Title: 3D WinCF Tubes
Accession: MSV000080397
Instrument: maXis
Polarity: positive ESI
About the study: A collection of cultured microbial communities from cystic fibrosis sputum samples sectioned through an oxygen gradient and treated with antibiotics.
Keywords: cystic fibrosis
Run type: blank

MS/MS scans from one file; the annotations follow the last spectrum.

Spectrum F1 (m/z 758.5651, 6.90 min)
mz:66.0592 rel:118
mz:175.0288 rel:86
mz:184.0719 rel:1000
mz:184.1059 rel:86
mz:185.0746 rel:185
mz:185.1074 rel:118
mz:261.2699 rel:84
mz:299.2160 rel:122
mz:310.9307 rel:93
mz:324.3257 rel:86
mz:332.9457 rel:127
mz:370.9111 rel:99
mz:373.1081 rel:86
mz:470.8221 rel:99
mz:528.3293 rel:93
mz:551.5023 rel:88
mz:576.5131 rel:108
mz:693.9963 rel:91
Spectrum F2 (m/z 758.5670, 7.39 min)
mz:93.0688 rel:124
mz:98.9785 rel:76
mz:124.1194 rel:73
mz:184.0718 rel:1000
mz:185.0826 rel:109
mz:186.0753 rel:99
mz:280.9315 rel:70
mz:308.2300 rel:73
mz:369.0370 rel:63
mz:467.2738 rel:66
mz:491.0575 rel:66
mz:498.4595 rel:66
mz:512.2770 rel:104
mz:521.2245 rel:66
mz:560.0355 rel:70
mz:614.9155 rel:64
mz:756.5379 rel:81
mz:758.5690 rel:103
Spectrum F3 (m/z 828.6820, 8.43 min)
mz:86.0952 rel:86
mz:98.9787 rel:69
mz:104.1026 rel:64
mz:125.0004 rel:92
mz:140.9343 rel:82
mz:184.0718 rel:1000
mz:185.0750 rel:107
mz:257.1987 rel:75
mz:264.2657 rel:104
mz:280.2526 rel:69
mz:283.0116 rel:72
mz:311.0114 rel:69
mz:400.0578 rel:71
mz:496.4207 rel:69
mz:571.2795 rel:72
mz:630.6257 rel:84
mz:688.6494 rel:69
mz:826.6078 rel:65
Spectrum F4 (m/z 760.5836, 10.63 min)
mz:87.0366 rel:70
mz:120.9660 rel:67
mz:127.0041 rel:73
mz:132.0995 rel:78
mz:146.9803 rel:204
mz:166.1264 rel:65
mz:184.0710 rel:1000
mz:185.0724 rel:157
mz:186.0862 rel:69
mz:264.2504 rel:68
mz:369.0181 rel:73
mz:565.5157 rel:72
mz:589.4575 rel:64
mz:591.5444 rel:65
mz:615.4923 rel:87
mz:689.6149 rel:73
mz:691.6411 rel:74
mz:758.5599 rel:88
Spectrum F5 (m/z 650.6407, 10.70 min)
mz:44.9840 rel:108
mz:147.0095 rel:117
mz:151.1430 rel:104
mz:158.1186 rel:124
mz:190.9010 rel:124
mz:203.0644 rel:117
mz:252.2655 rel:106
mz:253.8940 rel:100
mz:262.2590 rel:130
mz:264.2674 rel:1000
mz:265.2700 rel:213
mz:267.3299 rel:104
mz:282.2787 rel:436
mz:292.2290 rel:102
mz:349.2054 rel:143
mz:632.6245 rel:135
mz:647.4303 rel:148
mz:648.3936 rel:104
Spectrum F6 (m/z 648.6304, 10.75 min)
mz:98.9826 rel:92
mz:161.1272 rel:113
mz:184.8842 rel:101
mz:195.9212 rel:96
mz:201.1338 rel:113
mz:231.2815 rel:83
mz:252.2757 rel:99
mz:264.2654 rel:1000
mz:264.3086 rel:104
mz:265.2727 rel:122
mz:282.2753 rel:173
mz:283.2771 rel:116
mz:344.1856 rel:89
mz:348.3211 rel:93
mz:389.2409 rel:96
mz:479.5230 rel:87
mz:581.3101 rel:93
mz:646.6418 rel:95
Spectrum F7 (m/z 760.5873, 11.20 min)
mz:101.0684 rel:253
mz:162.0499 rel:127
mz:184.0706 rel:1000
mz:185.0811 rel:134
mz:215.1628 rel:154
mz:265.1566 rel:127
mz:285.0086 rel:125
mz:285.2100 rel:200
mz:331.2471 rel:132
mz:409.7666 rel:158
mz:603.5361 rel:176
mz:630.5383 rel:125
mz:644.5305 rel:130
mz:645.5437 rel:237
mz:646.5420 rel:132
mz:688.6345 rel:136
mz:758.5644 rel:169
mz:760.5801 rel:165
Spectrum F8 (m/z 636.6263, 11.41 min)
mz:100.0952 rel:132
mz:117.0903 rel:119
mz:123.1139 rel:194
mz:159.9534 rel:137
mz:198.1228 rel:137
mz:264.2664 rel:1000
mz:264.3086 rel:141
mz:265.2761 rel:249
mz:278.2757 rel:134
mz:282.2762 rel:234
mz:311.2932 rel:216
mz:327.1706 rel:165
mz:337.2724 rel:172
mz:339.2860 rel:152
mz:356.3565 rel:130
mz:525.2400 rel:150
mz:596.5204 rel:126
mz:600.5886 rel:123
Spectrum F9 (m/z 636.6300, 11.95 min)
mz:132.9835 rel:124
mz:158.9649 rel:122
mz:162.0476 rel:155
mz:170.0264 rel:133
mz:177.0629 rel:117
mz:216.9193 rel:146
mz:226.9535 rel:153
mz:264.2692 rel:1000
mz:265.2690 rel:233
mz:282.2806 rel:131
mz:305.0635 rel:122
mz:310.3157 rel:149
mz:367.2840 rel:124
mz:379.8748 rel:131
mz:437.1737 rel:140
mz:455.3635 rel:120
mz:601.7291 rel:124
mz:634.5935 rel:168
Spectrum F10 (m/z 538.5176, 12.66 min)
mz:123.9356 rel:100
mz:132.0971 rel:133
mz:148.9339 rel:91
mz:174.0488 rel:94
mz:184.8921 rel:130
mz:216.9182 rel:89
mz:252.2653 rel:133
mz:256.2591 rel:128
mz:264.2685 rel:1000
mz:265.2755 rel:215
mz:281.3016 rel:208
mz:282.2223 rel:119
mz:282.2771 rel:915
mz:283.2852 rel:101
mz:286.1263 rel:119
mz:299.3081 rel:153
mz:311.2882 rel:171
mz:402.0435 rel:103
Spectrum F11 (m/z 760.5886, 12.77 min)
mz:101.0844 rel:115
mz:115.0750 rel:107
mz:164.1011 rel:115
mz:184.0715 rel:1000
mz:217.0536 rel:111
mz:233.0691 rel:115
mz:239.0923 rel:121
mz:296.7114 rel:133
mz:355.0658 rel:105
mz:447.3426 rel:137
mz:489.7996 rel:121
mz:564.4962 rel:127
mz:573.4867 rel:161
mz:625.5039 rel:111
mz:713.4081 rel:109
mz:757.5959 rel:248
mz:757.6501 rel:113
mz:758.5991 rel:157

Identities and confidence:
F1 (758.5651): Lipid: PC 34:2 (C42H80NO8P, [M+H]+).
F2 (758.5670): phosphatidylcholine; PC 34:2; C42H80NO8P; [M+H]+.
F3 (828.6820): Level 3: PC O-40:2 | C48H94NO7P | [M+H]+.
F4 (760.5836): The ion is C42H83NO8P+.
F5 (650.6407): [M+H]+ of Cer 18:1;O2/24:0, C42H83NO3 (rule-based lipid annotation).
F6 (648.6304): Cer 18:1;O2/24:1, C42H81NO3, [M+H]+; ceramide by its class-specific fragments.
F7 (760.5873): PC 34:1, C42H82NO8P, [M+H]+; phosphatidylcholine by its class-specific fragments.
F8 (636.6263): Head-group and chain ions give ceramide: Cer 18:1;O2/23:0, C41H81NO3, [M+H]+.
F9 (636.6300): Lipid: Cer 18:1;O2/23:0 (C41H81NO3, [M+H]+). Double-bond positions are not determined.
F10 (538.5176): [M+H]+ of Cer 18:1;O2/16:0, C34H67NO3 (rule-based lipid annotation).
F11 (760.5886): phosphatidylcholine; PC 34:1; C42H82NO8P; [M+H]+.
